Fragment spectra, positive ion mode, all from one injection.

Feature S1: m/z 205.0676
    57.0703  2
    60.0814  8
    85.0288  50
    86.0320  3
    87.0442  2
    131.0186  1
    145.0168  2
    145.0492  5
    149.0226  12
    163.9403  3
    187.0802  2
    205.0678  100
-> Mannitol, OCC(O)C(O)C(O)C(O)CO or a close isomer (C6H14O6, [M+Na]+). Eluted at 1.4 min.
Candidates for C6H14O6 [M+Na]+, with the chance of each: Mannitol, OCC(O)C(O)C(O)C(O)CO (92%) | not listed (8%)
Annotated peaks: 85.0288: C4H5O2+ | 87.0442: C4H7O2+ | 145.0492: C6H9O4+ | 205.0678: precursor

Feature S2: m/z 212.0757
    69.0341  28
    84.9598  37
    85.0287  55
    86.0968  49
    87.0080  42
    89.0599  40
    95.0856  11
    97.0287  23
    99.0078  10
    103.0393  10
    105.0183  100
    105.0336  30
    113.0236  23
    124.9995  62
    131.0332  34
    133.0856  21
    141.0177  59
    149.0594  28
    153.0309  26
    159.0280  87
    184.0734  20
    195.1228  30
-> Ion formula C6H14NO7+; adduct and structure open. Eluted at 1.8 min.
Annotated peaks: 69.0341: C4H5O+ | 85.0287: C4H5O2+ | 87.0080: C3H3O3+ | 89.0599: C4H9O2+ | 97.0287: C5H5O2+ | 99.0078: C4H3O3+ | 103.0393: C4H7O3+ | 105.0183: C3H5O4+ | 113.0236: C5H5O3+ | 131.0332: C5H7O4+ | 141.0177: C6H5O4+ | 159.0280: C6H7O5+

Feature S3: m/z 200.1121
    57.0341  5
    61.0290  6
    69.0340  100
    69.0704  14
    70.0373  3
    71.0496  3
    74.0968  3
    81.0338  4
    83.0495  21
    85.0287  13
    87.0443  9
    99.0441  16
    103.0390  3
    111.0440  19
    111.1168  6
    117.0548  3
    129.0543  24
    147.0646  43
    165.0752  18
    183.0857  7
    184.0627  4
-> Level 3: C6H14O6 | [M+NH4]+ | Mannitol or isomer | OCC(O)C(O)C(O)C(O)CO. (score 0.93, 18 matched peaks). Eluted at 1.8 min.
Annotated peaks: 57.0341: C3H5O+ | 61.0290: C2H5O2+ | 69.0340: C4H5O+ | 71.0496: C4H7O+ | 81.0338: C5H5O+ | 83.0495: C5H7O+ | 85.0287: C4H5O2+ | 87.0443: C4H7O2+ | 99.0441: C5H7O2+ | 103.0390: C4H7O3+ | 111.0440: C6H7O2+ | 117.0548: C5H9O3+ | 129.0543: C6H9O3+ | 147.0646: C6H11O4+ | 165.0752: C6H13O5+ | 183.0857: C6H15O6+

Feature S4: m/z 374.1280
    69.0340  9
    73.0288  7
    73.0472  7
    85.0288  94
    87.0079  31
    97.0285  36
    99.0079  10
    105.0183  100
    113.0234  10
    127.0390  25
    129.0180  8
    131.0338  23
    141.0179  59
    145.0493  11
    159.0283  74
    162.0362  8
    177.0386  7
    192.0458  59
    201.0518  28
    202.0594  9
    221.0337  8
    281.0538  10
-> Ion C12H24NO12+, likely [M+NH4]+ of C12H20O12; structure open. Eluted at 1.8 min.
Annotated peaks: 69.0340: C4H5O+ | 73.0288: C3H5O2+ | 85.0288: C4H5O2+ | 87.0079: C3H3O3+ | 97.0285: C5H5O2+ | 99.0079: C4H3O3+ | 105.0183: C3H5O4+ | 113.0234: C5H5O3+ | 127.0390: C6H7O3+ | 129.0180: C5H5O4+ | 131.0338: C5H7O4+ | 141.0179: C6H5O4+ | 145.0493: C6H9O4+ | 159.0283: C6H7O5+ | 177.0386: C6H9O6+

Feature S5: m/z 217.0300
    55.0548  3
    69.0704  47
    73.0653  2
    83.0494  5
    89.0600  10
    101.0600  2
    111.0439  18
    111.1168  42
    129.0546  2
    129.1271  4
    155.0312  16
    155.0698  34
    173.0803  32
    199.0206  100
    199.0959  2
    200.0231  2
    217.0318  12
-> Ion C6H10NaO7+, likely [M+Na]+ of C6H10O7; structure open. Eluted at 1.9 min.
Candidates for C6H10O7 [M+Na]+, with the chance of each: 2,3,4,5-tetrahydroxy-6-oxohexanoic acid, O=CC(O)C(O)C(O)C(O)C(=O)O (27%) | Glucuronic acid, O=C(O)C1OC(O)C(O)C(O)C1O (9%) | 2,3,4-trihydroxy-5-(hydroxymethyl)oxolane-2-carboxylic acid, O=C(O)C1(O)OC(CO)C(O)C1O (6%) | beta-fructuronic acid, O=C(O)C1OC(O)(CO)C(O)C1O (4%) | not listed (54%)
Annotated peaks: 89.0600: C4H9O2+ | 155.0312: C5H8NaO4+ | 199.0206: C6H8NaO6+ | 217.0318: precursor

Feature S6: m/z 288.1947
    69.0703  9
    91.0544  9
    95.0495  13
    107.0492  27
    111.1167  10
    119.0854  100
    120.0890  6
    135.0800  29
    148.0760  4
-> Ion formula C18H26NO2+; adduct and structure open. Likely class: Benzene and substituted derivatives. Eluted at 3.2 min.
Annotated peaks: 69.0703: C5H9+ | 91.0544: C7H7+ | 95.0495: C6H7O+ | 107.0492: C7H7O+ | 111.1167: C8H15+ | 119.0854: C9H11+ | 135.0800: C9H11O+

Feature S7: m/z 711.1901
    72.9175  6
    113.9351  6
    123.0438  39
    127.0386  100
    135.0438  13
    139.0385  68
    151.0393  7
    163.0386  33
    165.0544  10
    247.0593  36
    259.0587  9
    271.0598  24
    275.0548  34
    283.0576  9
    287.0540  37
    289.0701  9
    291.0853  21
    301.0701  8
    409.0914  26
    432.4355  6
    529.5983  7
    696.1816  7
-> Ion C35H35O16+, likely [M+H]+ of C35H34O16; structure open. Likely class: Flavonoids. Eluted at 7.4 min.
Candidates for C35H34O16 [M+H]+, with the chance of each: Oc1cc(O)c2c(c1)OC(c1ccc(O)c(O)c1)C(OC1OCC(O)C(O)C1O)C2c1c(O)cc(O)c2c1OC(c1ccc(O)c(O)c1)C(O)C2 (in silico) (16%) | Oc1cc(O)c2c(c1)OC(c1ccc(O)c(O)c1)C(O)C2c1c(OC2OCC(O)C(O)C2O)cc(O)c2c1OC(c1ccc(O)c(O)c1)C(O)C2 (6%) | not listed (78%)
Annotated peaks: 123.0438: C7H7O2+ | 127.0386: C6H7O3+ | 135.0438: C8H7O2+ | 139.0385: C7H7O3+ | 151.0393: C8H7O3+ | 163.0386: C9H7O3+ | 165.0544: C9H9O3+ | 247.0593: C13H11O5+ | 259.0587: C14H11O5+ | 271.0598: C15H11O5+ | 275.0548: C14H11O6+ | 287.0540: C15H11O6+ | 289.0701: C15H13O6+ | 291.0853: C15H15O6+ | 301.0701: C16H13O6+ | 409.0914: C22H17O8+

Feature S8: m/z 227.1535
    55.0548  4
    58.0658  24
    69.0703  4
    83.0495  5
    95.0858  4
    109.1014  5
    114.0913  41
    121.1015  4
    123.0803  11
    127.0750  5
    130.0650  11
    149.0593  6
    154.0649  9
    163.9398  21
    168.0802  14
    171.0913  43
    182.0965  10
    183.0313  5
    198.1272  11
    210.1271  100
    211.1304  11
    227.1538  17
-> Ion C15H19N2+, likely [M+H]+ of C15H18N2; structure open. Eluted at 7.5 min.
Candidates for C15H18N2 [M+H]+, with the chance of each: CC(C)=CC1NCCc2c[nH]c3cccc1c23 (16%) | not listed (84%)
Annotated peaks: 55.0548: C4H7+ | 58.0658: C3H8N+ | 69.0703: C5H9+ | 95.0858: C7H11+ | 109.1014: C8H13+ | 121.1015: C9H13+ | 130.0650: C9H8N+ | 154.0649: C11H8N+ | 168.0802: C12H10N+ | 171.0913: C11H11N2+ | 182.0965: C13H12N+ | 198.1272: C14H16N+ | 210.1271: C15H16N+ | 227.1538: precursor

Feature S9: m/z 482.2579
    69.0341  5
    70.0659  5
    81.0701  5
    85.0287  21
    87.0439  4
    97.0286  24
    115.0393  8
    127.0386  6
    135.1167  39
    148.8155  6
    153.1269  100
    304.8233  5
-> Ion C21H40NO11+, likely [M+NH4]+ of C21H36O11; structure open. Eluted at 7.6 min.
Candidates for C21H36O11 [M+NH4]+, with the chance of each: C=CC1(C)CCC(C(C)(C)OC2OC(COC3OCC(O)(CO)C3O)C(O)C(O)C2O)O1 (13%) | CC1(C)C2CCC(O)(COC3OC(COC4OCC(O)(CO)C4O)C(O)C(O)C3O)C1C2 (4%) | CC1(C)OC2(C)CCC1CC2OC1OC(COC2OCC(O)(CO)C2O)C(O)C(O)C1O (4%) | Linalool oxide D 3-[apiosyl-(1->6)-glucoside], C=CC1(C)CCC(OC2OC(COC3OCC(O)(CO)C3O)C(O)C(O)C2O)C(C)(C)O1 (4%) | not listed (75%)
Annotated peaks: 69.0341: C4H5O+ | 81.0701: C6H9+ | 85.0287: C4H5O2+ | 97.0286: C5H5O2+ | 115.0393: C5H7O3+ | 127.0386: C6H7O3+ | 135.1167: C10H15+ | 153.1269: C10H17O+

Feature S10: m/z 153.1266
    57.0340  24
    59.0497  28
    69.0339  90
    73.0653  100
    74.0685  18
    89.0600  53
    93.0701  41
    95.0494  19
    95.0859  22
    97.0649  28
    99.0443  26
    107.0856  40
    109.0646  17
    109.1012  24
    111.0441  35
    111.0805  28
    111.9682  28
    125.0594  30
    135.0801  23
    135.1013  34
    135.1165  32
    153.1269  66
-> Ion formula C10H17O+; adduct and structure open. May be an in-source fragment of S9. Eluted at 7.7 min.
Annotated peaks: 57.0340: C3H5O+ | 59.0497: C3H7O+ | 69.0339: C4H5O+ | 73.0653: C4H9O+ | 93.0701: C7H9+ | 95.0494: C6H7O+ | 95.0859: C7H11+ | 97.0649: C6H9O+ | 107.0856: C8H11+ | 109.0646: C7H9O+ | 109.1012: C8H13+ | 111.0805: C7H11O+ | 135.1165: C10H15+ | 153.1269: precursor

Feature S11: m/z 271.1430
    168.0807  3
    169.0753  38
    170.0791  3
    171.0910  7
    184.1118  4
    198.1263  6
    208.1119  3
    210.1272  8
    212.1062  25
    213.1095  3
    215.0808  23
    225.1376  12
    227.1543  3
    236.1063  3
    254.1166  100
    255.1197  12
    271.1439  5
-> Ion C16H19N2O2+, likely [M+H]+ of C16H18N2O2; structure open. Eluted at 7.8 min.
Candidates for C16H18N2O2 [M+H]+, with the chance of each: clavicipitic acid, CC(C)=CC1NC(C(=O)O)Cc2c[nH]c3cccc1c23 (24%) | CC1=CCc2cccc3[nH]cc(c23)CC(C(=O)O)NC1 (5%) | CC(C)=CCc1cccc2c(CC(=N)C(=O)O)c[nH]c12 (in silico) (5%) | C=C(C)C=Cc1cccc2[nH]cc(CC(N)C(=O)O)c12 (4%) | not listed (62%)
Annotated peaks: 169.0753: C11H9N2+ | 171.0910: C11H11N2+ | 184.1118: C13H14N+ | 210.1272: C15H16N+ | 212.1062: C14H14NO+ | 215.0808: C12H11N2O2+ | 225.1376: C15H17N2+ | 254.1166: C16H16NO2+ | 271.1439: precursor

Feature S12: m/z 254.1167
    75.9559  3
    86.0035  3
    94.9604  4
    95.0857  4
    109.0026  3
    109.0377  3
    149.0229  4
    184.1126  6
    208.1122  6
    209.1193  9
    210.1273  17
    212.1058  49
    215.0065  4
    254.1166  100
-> Ion formula C16H16NO2+; adduct and structure open. Eluted at 7.8 min.
Annotated peaks: 95.0857: C7H11+ | 184.1126: C13H14N+ | 208.1122: C15H14N+ | 209.1193: C15H15N+• | 210.1273: C15H16N+ | 212.1058: C14H14NO+ | 254.1166: precursor

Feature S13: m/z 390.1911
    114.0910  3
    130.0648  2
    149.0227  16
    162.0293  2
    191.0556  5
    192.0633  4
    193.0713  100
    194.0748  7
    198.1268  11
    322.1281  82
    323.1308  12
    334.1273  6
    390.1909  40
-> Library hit: Roquefortine C; C22H23N5O2; [M+H]+; C=CC(C)(C)C12CC3C(O)=NC(=Cc4cnc[nH]4)C(=O)N3C1Nc1ccccc12. Isomers are not excluded. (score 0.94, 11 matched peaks). Eluted at 7.8 min.
Annotated peaks: 130.0648: C9H8N+ | 162.0293: C7H4N3O2+ | 191.0556: C8H7N4O2+ | 193.0713: C8H9N4O2+ | 198.1268: C14H16N+ | 322.1281: C17H16N5O2+ from *C12CC3C(O)=NC(=Cc4cnc[nH]4)C(=O)N3C1Nc1ccccc12 | 390.1909: precursor

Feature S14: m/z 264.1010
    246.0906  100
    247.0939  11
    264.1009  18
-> Ion formula C17H14NO2+; adduct and structure open. Eluted at 7.8 min.
Annotated peaks: 246.0906: C17H12NO+ | 264.1009: precursor

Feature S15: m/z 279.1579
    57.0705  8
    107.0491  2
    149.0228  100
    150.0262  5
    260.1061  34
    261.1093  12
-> Ion C16H23O4+, likely [M+H]+ of C16H22O4; structure open. Likely class: Benzene and substituted derivatives. Eluted at 7.9 min.
Candidates for C16H22O4 [M+H]+, with the chance of each: Dibutyl phthalate, CCCCOC(=O)c1ccccc1C(=O)OCCCC (49%) | Diisobutyl phthalate, CC(C)COC(=O)c1ccccc1C(=O)OCC(C)C (11%) | MEHP, CCCCC(CC)COC(=O)c1ccccc1C(=O)O (4%) | Octyl hydrogen phthalate, CCCCCCCCOC(=O)c1ccccc1C(=O)O (4%) | not listed (32%)
Annotated peaks: 57.0705: C4H9+ | 149.0228: C8H5O3+

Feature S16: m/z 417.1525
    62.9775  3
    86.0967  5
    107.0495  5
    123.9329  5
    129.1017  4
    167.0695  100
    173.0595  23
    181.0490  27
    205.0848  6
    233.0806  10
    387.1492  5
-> Ion formula C22H25O8+; adduct and structure open. Likely class: Furanoid lignans. Eluted at 8.0 min.
Candidates for C22H26O9 [M+H-H2O]+, with the chance of each: Ciwujiatone, COc1cc(C(=O)C2COC(c3cc(OC)c(O)c(OC)c3)C2CO)cc(OC)c1O (34%) | not listed (66%)
Annotated peaks: 107.0495: C7H7O+ | 167.0695: C9H11O3+ | 173.0595: C11H9O2+ | 181.0490: C9H9O4+ | 205.0848: C12H13O3+ | 233.0806: C13H13O4+

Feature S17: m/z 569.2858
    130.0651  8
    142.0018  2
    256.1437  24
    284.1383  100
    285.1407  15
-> Ion formula C32H37N6O4+; adduct and structure open. Eluted at 8.2 min.
Annotated peaks: 130.0651: C9H8N+ | 256.1437: C15H18N3O+ | 284.1383: C16H18N3O2+

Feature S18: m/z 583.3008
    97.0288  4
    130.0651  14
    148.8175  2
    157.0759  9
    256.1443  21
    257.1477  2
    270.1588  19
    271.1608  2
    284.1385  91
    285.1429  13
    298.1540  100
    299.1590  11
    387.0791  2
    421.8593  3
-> Ion formula C33H39N6O4+; adduct and structure open. Eluted at 8.4 min.
Annotated peaks: 130.0651: C9H8N+ | 157.0759: C10H9N2+ | 256.1443: C15H18N3O+ | 270.1588: C16H20N3O+ | 284.1385: C16H18N3O2+ | 298.1540: C17H20N3O2+

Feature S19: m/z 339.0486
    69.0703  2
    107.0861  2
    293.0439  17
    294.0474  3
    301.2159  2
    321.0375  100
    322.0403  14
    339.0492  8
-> Tentative composition C18H11O7+. Eluted at 8.4 min.
Annotated peaks: 293.0439: C17H9O5+ | 339.0492: precursor

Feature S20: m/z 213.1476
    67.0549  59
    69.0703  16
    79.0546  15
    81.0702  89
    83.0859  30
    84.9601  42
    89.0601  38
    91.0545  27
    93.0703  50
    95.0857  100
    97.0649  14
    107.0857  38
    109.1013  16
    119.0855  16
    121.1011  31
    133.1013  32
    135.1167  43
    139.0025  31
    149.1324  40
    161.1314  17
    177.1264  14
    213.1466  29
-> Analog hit: FA 18:1;O2 | [M+H-H2O]+ | delta -84.0939 | -C6H12. That gives C12H21O3+. The link is tentative. Eluted at 8.5 min.
Annotated peaks: 67.0549: C5H7+ | 69.0703: C5H9+ | 79.0546: C6H7+ | 81.0702: C6H9+ | 83.0859: C6H11+ | 91.0545: C7H7+ | 93.0703: C7H9+ | 95.0857: C7H11+ | 97.0649: C6H9O+ | 107.0857: C8H11+ | 109.1013: C8H13+ | 119.0855: C9H11+ | 121.1011: C9H13+ | 133.1013: C10H13+ | 135.1167: C10H15+ | 149.1324: C11H17+ | 177.1264: C12H17O+ | 213.1466: precursor

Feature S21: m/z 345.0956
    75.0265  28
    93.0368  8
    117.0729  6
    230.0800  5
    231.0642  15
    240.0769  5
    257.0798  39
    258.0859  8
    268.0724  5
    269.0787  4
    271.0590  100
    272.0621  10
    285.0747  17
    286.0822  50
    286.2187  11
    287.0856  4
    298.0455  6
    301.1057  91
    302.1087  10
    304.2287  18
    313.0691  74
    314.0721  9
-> Putatively Trypacidin (C18H16O7, [M+H]+): COC(=O)C1=CC(=O)C=C(OC)C12Oc1cc(C)cc(OC)c1C2=O. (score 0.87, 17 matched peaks). Eluted at 8.7 min.
Annotated peaks: 257.0798: C15H13O4+ | 271.0590: C15H11O5+ | 285.0747: C16H13O5+ from *C1=CC(=O)C=C(OC)C12Oc1cc(C)cc(OC)c1C2=O | 286.0822: C16H14O5+• | 301.1057: C17H17O5+ | 313.0691: C17H13O6+

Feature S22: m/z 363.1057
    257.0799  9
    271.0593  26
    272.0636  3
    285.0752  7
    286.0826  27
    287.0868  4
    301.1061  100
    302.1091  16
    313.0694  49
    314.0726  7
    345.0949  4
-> Ion C18H19O8+, likely [M+H]+ of C18H18O8; structure open. Eluted at 8.7 min.
Candidates for C18H18O8 [M+H]+, with the chance of each: COC(=O)c1cc(OC)cc(OC)c1Oc1cc(C)cc(O)c1C(=O)O (in silico) (6%) | 8'-O-methylasterric acid, COC(=O)c1cc(O)cc(OC)c1Oc1cc(C)cc(OC)c1C(=O)O (5%) | not listed (89%)
Annotated peaks: 257.0799: C15H13O4+ | 271.0593: C15H11O5+ | 285.0752: C16H13O5+ | 286.0826: C16H14O5+• | 301.1061: C17H17O5+ | 313.0694: C17H13O6+

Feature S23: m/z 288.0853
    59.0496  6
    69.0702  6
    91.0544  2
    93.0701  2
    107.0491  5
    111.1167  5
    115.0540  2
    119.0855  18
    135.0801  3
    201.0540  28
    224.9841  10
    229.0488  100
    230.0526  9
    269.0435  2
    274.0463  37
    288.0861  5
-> Ion C15H14NO5+, likely [M+NH4]+ of C15H10O5; structure open. Eluted at 8.8 min.
Annotated peaks: 59.0496: C3H7O+ | 69.0702: C5H9+ | 107.0491: C7H7O+ | 119.0855: C9H11+ | 201.0540: C12H9O3+ | 229.0488: C13H9O4+ | 288.0861: precursor

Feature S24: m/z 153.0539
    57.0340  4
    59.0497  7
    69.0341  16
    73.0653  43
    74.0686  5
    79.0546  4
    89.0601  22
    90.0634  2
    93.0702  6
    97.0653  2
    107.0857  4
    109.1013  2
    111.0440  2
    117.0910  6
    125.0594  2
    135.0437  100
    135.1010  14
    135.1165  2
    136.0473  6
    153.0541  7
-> Ion C8H9O3+, likely [M+H]+ of C8H8O3; structure open. Eluted at 8.8 min.
Annotated peaks: 57.0340: C3H5O+ | 69.0341: C4H5O+ | 79.0546: C6H7+ | 135.0437: C8H7O2+ | 153.0541: precursor

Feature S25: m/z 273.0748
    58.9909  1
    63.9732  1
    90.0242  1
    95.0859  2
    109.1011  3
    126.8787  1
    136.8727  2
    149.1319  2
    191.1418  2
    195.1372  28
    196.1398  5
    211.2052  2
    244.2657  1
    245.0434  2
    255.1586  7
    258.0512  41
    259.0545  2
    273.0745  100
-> Ion C15H13O5+, likely [M+H]+ of C15H12O5; structure open. Eluted at 8.8 min.
Annotated peaks: 245.0434: C13H9O5+ | 258.0512: C14H10O5+• | 273.0745: precursor

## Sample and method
Listed for the study as a whole: Bacteria, Fungi
MS platform: Q Exactive Plus
Study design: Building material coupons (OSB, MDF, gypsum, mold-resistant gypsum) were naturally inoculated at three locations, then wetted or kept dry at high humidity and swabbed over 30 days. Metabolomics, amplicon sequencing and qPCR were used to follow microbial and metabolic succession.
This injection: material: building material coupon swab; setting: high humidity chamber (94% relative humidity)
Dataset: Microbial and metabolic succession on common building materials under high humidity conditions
Tags: metabolomics, built environment
Repository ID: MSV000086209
